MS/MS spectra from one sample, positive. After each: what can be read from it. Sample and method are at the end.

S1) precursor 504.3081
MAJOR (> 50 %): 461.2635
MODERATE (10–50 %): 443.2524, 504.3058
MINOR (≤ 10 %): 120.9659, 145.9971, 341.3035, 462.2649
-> C23H48NO7P, seen as [M+Na]+: LPE 18:0. (lysophosphatidylethanolamine). It comes off at 41.8 min.
Peak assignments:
  145.9971 = C2H6NNaO3P+
  341.3035 = C21H41O3+
  443.2524 = C21H41NaO6P+ (C2H7NO lost)
  461.2635 = C21H43NaO7P+ (C2H5N lost)
  504.3058 = C23H48NNaO7P+ precursor

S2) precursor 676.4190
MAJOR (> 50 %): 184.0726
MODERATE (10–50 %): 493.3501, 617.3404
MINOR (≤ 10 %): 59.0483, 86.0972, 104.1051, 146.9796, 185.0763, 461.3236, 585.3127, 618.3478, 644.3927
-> No confident match or formula. It comes off at 42.2 min.

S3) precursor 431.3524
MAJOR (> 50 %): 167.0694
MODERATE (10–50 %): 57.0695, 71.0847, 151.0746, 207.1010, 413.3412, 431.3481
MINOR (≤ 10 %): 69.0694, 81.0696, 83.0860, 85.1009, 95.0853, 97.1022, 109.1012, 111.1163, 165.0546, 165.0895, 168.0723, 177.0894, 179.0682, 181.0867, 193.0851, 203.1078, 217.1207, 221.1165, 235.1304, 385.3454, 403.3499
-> Composition C28H47O3+; not identified further. Likely class: Prenol lipids. Confidence 0.99. It comes off at 42.3 min.
Peak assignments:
  57.0695 = C4H9+
  69.0694 = C5H9+
  71.0847 = C5H11+
  81.0696 = C6H9+
  83.0860 = C6H11+
  85.1009 = C6H13+
  95.0853 = C7H11+
  109.1012 = C8H13+
  111.1163 = C8H15+
  151.0746 = C9H11O2+
  165.0546 = C9H9O3+
  167.0694 = C9H11O3+
  193.0851 = C11H13O3+
  207.1010 = C12H15O3+
  217.1207 = C14H17O2+
  221.1165 = C13H17O3+
  385.3454 = C27H45O+ (CH2O2 lost)
  413.3412 = C28H45O2+ (H2O lost)
  431.3481 = C28H47O3+ precursor

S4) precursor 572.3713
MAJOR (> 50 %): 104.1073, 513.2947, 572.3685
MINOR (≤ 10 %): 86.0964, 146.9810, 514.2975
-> Ion C28H56NNaO7P+, likely [M+Na]+ of C28H56NO7P; structure open. Likely class: Glycerophospholipids. Confidence 0.98. It comes off at 42.4 min.
Peak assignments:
  86.0964 = C5H12N+
  104.1073 = C5H14NO+
  513.2947 = C25H47NaO7P+ (C3H9N lost)
  572.3685 = C28H56NNaO7P+ precursor

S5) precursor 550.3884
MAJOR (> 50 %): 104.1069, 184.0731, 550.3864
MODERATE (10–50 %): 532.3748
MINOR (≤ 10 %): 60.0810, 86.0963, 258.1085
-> Fragments are those of a lysophosphatidylcholine. Mass fits LPC 20:1, C28H56NO7P, as [M+H]+. It comes off at 42.4 min.
Peak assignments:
  86.0963 = C5H12N+
  104.1069 = C5H14NO+
  184.0731 = C5H15NO4P+
  532.3748 = C28H55NO6P+ (H2O lost)
  550.3864 = C28H57NO7P+ precursor

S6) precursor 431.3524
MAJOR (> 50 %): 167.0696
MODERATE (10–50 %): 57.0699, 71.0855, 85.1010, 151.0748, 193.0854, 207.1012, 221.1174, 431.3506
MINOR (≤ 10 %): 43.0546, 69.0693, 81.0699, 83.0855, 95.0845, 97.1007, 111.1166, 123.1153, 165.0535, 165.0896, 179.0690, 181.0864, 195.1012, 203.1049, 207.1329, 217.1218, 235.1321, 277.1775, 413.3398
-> Composition C28H47O3+; not identified further. Likely class: Prenol lipids. Confidence 0.99. It comes off at 42.7 min.
Peak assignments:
  57.0699 = C4H9+
  69.0693 = C5H9+
  71.0855 = C5H11+
  81.0699 = C6H9+
  83.0855 = C6H11+
  85.1010 = C6H13+
  95.0845 = C7H11+
  97.1007 = C7H13+
  151.0748 = C9H11O2+
  165.0535 = C9H9O3+
  167.0696 = C9H11O3+
  179.0690 = C10H11O3+
  181.0864 = C10H13O3+
  193.0854 = C11H13O3+
  207.1012 = C12H15O3+
  217.1218 = C14H17O2+
  221.1174 = C13H17O3+
  235.1321 = C14H19O3+
  413.3398 = C28H45O2+ (H2O lost)
  431.3506 = C28H47O3+ precursor

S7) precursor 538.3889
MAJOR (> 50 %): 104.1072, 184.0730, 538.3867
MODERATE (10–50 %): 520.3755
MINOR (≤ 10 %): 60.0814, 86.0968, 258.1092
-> Level 3: LPC 19:0 | C27H56NO7P | [M+H]+. The spectrum gives chain length, not branching or attachment site. It comes off at 42.9 min.
Peak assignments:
  86.0968 = C5H12N+
  104.1072 = C5H14NO+
  184.0730 = C5H15NO4P+
  520.3755 = C27H55NO6P+ (H2O lost)
  538.3867 = C27H57NO7P+ precursor

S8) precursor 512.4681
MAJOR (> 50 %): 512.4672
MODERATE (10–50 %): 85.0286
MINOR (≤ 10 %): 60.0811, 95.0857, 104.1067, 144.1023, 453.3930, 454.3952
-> CAR 24:0, C31H61NO4, [M+H]+; acylcarnitine by its class-specific fragments. The spectrum gives chain length, not branching or attachment site. It comes off at 43.0 min.
Peak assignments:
  60.0811 = C3H10N+
  85.0286 = C4H5O2+
  104.1067 = C5H14NO+
  453.3930 = C28H53O4+ (C3H9N lost)
  512.4672 = C31H62NO4+ precursor

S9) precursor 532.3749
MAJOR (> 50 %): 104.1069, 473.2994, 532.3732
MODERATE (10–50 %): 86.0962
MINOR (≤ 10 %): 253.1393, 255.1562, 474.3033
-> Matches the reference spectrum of LPC O-18:0: C26H56NO6P, ion [M+Na]+. Class: ether lysophosphatidylcholine. It comes off at 43.0 min.
Peak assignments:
  86.0962 = C5H12N+
  104.1069 = C5H14NO+
  473.2994 = C23H47NaO6P+ (C3H9N lost)
  532.3732 = C26H56NNaO6P+ precursor

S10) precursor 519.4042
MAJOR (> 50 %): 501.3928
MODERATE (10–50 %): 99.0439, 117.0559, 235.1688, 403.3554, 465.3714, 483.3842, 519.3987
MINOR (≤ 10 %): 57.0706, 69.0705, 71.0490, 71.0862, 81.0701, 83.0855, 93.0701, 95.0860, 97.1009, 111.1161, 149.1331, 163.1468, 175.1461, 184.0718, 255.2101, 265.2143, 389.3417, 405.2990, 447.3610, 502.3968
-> Composition C32H55O5+; not identified further. Confidence 0.96. It comes off at 43.1 min.
Peak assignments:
  57.0706 = C4H9+
  69.0705 = C5H9+
  71.0490 = C4H7O+
  71.0862 = C5H11+
  81.0701 = C6H9+
  83.0855 = C6H11+
  93.0701 = C7H9+
  95.0860 = C7H11+
  97.1009 = C7H13+
  99.0439 = C5H7O2+
  111.1161 = C8H15+
  149.1331 = C11H17+
  163.1468 = C12H19+
  235.1688 = C15H23O2+
  255.2101 = C19H27+
  265.2143 = C17H29O2+
  389.3417 = C26H45O2+
  403.3554 = C27H47O2+
  405.2990 = C25H41O4+
  447.3610 = C32H47O+ (H8O4 lost)
  465.3714 = C32H49O2+ (3 H2O lost)
  483.3842 = C32H51O3+ (2 H2O lost)
  501.3928 = C32H53O4+ (H2O lost)
  519.3987 = C32H55O5+ precursor

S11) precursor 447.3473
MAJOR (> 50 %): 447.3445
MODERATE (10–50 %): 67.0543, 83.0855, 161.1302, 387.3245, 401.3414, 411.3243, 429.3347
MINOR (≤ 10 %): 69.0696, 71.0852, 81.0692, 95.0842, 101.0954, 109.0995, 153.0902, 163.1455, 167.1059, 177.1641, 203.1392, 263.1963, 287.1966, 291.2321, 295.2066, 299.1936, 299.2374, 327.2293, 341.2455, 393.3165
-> Composition C28H47O4+; not identified further. Likely class: Steroids and steroid derivatives. Confidence 0.99. It comes off at 43.2 min.
Peak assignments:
  67.0543 = C5H7+
  69.0696 = C5H9+
  71.0852 = C5H11+
  81.0692 = C6H9+
  83.0855 = C6H11+
  101.0954 = C6H13O+
  153.0902 = C9H13O2+
  167.1059 = C10H15O2+
  177.1641 = C13H21+
  291.2321 = C19H31O2+
  299.2374 = C21H31O+
  387.3245 = C26H43O2+ (C2H4O2 lost)
  401.3414 = C27H45O2+ (CH2O2 lost)
  411.3243 = C28H43O2+ (2 H2O lost)
  429.3347 = C28H45O3+ (H2O lost)
  447.3445 = C28H47O4+ precursor

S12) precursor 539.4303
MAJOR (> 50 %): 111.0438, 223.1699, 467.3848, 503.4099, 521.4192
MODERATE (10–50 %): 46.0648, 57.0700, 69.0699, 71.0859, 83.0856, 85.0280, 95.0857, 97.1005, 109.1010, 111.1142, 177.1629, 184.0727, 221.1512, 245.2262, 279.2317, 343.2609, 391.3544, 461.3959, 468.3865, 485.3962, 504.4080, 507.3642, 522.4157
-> Tentative composition C32H59O6+. Confidence 0.77. It comes off at 43.3 min.
Peak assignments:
  57.0700 = C4H9+
  69.0699 = C5H9+
  71.0859 = C5H11+
  83.0856 = C6H11+
  85.0280 = C4H5O2+
  95.0857 = C7H11+
  97.1005 = C7H13+
  109.1010 = C8H13+
  111.0438 = C6H7O2+
  177.1629 = C13H21+
  184.0727 = C9H12O4+•
  245.2262 = C18H29+
  279.2317 = C18H31O2+
  391.3544 = C26H47O2+
  461.3959 = C30H53O3+ (C2H6O3 lost)
  485.3962 = C32H53O3+ (3 H2O lost)
  503.4099 = C32H55O4+ (2 H2O lost)
  521.4192 = C32H57O5+ (H2O lost)

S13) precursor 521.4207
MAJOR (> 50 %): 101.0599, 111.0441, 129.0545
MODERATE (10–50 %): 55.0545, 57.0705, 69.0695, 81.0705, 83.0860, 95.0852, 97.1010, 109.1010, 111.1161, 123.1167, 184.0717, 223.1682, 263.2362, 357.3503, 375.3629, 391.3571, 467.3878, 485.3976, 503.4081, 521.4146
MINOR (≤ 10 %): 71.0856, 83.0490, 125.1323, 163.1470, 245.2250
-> C32H57O5+ fits the precursor and fragments; [M+H]+ of C32H56O5. Structure not assigned. It comes off at 43.4 min.
Peak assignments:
  55.0545 = C4H7+
  57.0705 = C4H9+
  69.0695 = C5H9+
  71.0856 = C5H11+
  81.0705 = C6H9+
  83.0490 = C5H7O+
  83.0860 = C6H11+
  95.0852 = C7H11+
  97.1010 = C7H13+
  101.0599 = C5H9O2+
  109.1010 = C8H13+
  111.0441 = C6H7O2+
  111.1161 = C8H15+
  123.1167 = C9H15+
  125.1323 = C9H17+
  129.0545 = C6H9O3+
  163.1470 = C12H19+
  184.0717 = C9H12O4+•
  223.1682 = C14H23O2+
  245.2250 = C18H29+
  263.2362 = C18H31O+
  357.3503 = C26H45+
  375.3629 = C26H47O+
  391.3571 = C26H47O2+
  467.3878 = C32H51O2+ (3 H2O lost)
  485.3976 = C32H53O3+ (2 H2O lost)
  503.4081 = C32H55O4+ (H2O lost)
  521.4146 = C32H57O5+ precursor

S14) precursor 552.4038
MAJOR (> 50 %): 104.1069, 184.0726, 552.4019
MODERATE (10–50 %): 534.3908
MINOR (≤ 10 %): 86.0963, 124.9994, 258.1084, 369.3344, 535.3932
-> lysophosphatidylcholine; LPC 20:0; C28H58NO7P; [M+H]+. Branching and the place of the chain on the backbone are not determined. It comes off at 43.7 min.
Peak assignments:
  86.0963 = C5H12N+
  104.1069 = C5H14NO+
  184.0726 = C5H15NO4P+
  534.3908 = C28H57NO6P+ (H2O lost)
  552.4019 = C28H59NO7P+ precursor

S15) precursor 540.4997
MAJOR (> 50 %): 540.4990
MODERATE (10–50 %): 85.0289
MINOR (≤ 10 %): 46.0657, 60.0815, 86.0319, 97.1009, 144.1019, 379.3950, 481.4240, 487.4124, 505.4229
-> CAR 26:0, C33H65NO4, [M+H]+; acylcarnitine by its class-specific fragments. It comes off at 43.9 min.
Peak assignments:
  60.0815 = C3H10N+
  85.0289 = C4H5O2+
  481.4240 = C30H57O4+ (C3H9N lost)
  540.4990 = C33H66NO4+ precursor

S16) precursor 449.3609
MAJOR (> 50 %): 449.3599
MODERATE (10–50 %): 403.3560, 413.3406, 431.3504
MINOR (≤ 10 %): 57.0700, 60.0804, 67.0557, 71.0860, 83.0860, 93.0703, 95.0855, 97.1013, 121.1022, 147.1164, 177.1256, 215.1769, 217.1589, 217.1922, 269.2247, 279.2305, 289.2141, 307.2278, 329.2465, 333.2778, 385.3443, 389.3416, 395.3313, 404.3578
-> Tentative composition C28H49O4+. Confidence 0.77. It comes off at 44.0 min.
Peak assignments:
  57.0700 = C4H9+
  71.0860 = C5H11+
  83.0860 = C6H11+
  93.0703 = C7H9+
  95.0855 = C7H11+
  97.1013 = C7H13+
  147.1164 = C11H15+
  217.1589 = C15H21O+
  279.2305 = C18H31O2+
  289.2141 = C19H29O2+
  333.2778 = C22H37O2+
  385.3443 = C27H45O+ (CH2O2 + H2O lost)
  389.3416 = C26H45O2+ (C2H4O2 lost)
  395.3313 = C28H43O+ (3 H2O lost)
  403.3560 = C27H47O2+ (CH2O2 lost)
  413.3406 = C28H45O2+ (2 H2O lost)
  431.3504 = C28H47O3+ (H2O lost)
  449.3599 = C28H49O4+ precursor

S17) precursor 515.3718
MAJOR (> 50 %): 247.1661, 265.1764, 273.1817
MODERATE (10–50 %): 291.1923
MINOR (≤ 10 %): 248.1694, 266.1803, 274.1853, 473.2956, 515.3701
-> No confident match or formula. It comes off at 44.1 min.

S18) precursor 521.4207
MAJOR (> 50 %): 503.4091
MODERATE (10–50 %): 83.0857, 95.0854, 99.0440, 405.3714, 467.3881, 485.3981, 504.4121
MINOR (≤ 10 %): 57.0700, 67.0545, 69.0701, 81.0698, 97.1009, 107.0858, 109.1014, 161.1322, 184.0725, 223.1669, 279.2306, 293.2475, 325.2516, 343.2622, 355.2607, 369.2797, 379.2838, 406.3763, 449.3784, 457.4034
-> Tentative composition C32H57O5+. Confidence 0.83. It comes off at 44.1 min.
Peak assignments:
  57.0700 = C4H9+
  67.0545 = C5H7+
  69.0701 = C5H9+
  81.0698 = C6H9+
  83.0857 = C6H11+
  95.0854 = C7H11+
  97.1009 = C7H13+
  99.0440 = C5H7O2+
  109.1014 = C8H13+
  161.1322 = C12H17+
  279.2306 = C18H31O2+
  293.2475 = C19H33O2+
  379.2838 = C23H39O4+
  405.3714 = C27H49O2+
  457.4034 = C31H53O2+ (CH2O2 + H2O lost)
  467.3881 = C32H51O2+ (3 H2O lost)
  485.3981 = C32H53O3+ (2 H2O lost)
  503.4091 = C32H55O4+ (H2O lost)

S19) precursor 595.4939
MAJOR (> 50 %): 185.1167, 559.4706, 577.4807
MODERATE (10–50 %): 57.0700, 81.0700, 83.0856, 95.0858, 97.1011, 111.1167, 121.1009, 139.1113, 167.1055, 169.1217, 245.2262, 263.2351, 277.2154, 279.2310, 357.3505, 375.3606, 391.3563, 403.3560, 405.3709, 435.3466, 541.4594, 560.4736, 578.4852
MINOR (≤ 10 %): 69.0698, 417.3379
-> Tentative composition C36H67O6+. Confidence 0.73. It comes off at 44.2 min.
Peak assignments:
  57.0700 = C4H9+
  69.0698 = C5H9+
  81.0700 = C6H9+
  83.0856 = C6H11+
  95.0858 = C7H11+
  97.1011 = C7H13+
  111.1167 = C8H15+
  121.1009 = C9H13+
  139.1113 = C9H15O+
  167.1055 = C10H15O2+
  169.1217 = C10H17O2+
  185.1167 = C10H17O3+
  245.2262 = C18H29+
  263.2351 = C18H31O+
  277.2154 = C18H29O2+
  279.2310 = C18H31O2+
  357.3505 = C26H45+
  375.3606 = C26H47O+
  391.3563 = C26H47O2+
  403.3560 = C27H47O2+
  405.3709 = C27H49O2+
  435.3466 = C27H47O4+
  541.4594 = C36H61O3+ (3 H2O lost)
  559.4706 = C36H63O4+ (2 H2O lost)
  577.4807 = C36H65O5+ (H2O lost)

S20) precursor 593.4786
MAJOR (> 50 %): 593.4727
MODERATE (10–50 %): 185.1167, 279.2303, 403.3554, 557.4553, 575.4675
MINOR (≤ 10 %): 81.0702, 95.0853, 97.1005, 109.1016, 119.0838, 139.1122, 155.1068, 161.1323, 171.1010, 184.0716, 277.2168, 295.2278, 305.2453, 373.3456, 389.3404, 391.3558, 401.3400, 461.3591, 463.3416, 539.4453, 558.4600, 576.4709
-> Composition C36H65O6+; not identified further. Confidence 0.94. It comes off at 44.3 min.
Peak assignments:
  81.0702 = C6H9+
  95.0853 = C7H11+
  97.1005 = C7H13+
  109.1016 = C8H13+
  139.1122 = C9H15O+
  155.1068 = C9H15O2+
  161.1323 = C12H17+
  171.1010 = C9H15O3+
  185.1167 = C10H17O3+
  277.2168 = C18H29O2+
  279.2303 = C18H31O2+
  305.2453 = C20H33O2+
  373.3456 = C26H45O+
  389.3404 = C26H45O2+
  391.3558 = C26H47O2+
  401.3400 = C27H45O2+
  403.3554 = C27H47O2+
  463.3416 = C28H47O5+
  539.4453 = C36H59O3+ (3 H2O lost)
  557.4553 = C36H61O4+ (2 H2O lost)
  575.4675 = C36H63O5+ (H2O lost)
  593.4727 = C36H65O6+ precursor

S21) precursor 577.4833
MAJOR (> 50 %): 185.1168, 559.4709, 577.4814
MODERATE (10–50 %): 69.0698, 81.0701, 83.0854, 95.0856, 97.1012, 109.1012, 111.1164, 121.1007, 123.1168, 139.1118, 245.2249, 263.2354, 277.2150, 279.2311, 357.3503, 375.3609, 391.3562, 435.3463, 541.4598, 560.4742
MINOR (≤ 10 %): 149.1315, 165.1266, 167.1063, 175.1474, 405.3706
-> Tentative composition C36H65O5+. Confidence 0.71. It comes off at 44.3 min.
Peak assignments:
  69.0698 = C5H9+
  81.0701 = C6H9+
  83.0854 = C6H11+
  95.0856 = C7H11+
  97.1012 = C7H13+
  109.1012 = C8H13+
  111.1164 = C8H15+
  121.1007 = C9H13+
  123.1168 = C9H15+
  139.1118 = C9H15O+
  149.1315 = C11H17+
  165.1266 = C11H17O+
  167.1063 = C10H15O2+
  175.1474 = C13H19+
  185.1168 = C10H17O3+
  245.2249 = C18H29+
  263.2354 = C18H31O+
  277.2150 = C18H29O2+
  279.2311 = C18H31O2+
  357.3503 = C26H45+
  375.3609 = C26H47O+
  391.3562 = C26H47O2+
  405.3706 = C27H49O2+
  435.3463 = C27H47O4+
  541.4598 = C36H61O3+ (2 H2O lost)
  559.4709 = C36H63O4+ (H2O lost)
  577.4814 = C36H65O5+ precursor

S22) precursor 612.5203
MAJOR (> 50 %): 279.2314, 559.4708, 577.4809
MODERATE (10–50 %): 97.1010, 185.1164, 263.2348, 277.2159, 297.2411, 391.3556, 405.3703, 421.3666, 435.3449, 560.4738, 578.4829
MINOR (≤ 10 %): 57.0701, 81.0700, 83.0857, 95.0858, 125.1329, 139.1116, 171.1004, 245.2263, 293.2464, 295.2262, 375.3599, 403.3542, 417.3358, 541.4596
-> Ion C36H70NO6+, likely [M+NH4]+ of C36H66O6; structure open. Confidence 0.93. It comes off at 44.4 min.
Peak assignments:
  57.0701 = C4H9+
  81.0700 = C6H9+
  83.0857 = C6H11+
  95.0858 = C7H11+
  97.1010 = C7H13+
  125.1329 = C9H17+
  139.1116 = C9H15O+
  171.1004 = C9H15O3+
  185.1164 = C10H17O3+
  245.2263 = C18H29+
  277.2159 = C18H29O2+
  279.2314 = C18H31O2+
  293.2464 = C19H33O2+
  295.2262 = C18H31O3+
  297.2411 = C18H33O3+
  375.3599 = C26H47O+
  391.3556 = C26H47O2+
  405.3703 = C27H49O2+
  421.3666 = C27H49O3+
  541.4596 = C36H61O3+ (H9NO3 lost)
  559.4708 = C36H63O4+ (2 H2O + NH3 lost)
  577.4809 = C36H65O5+ (H2O + NH3 lost)

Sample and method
Species: Homo sapiens
Mass spectrometer: 6545 Q-TOF LC/MS
Study: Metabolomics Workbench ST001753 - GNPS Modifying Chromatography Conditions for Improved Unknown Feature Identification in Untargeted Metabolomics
Keywords: GNPS
Repository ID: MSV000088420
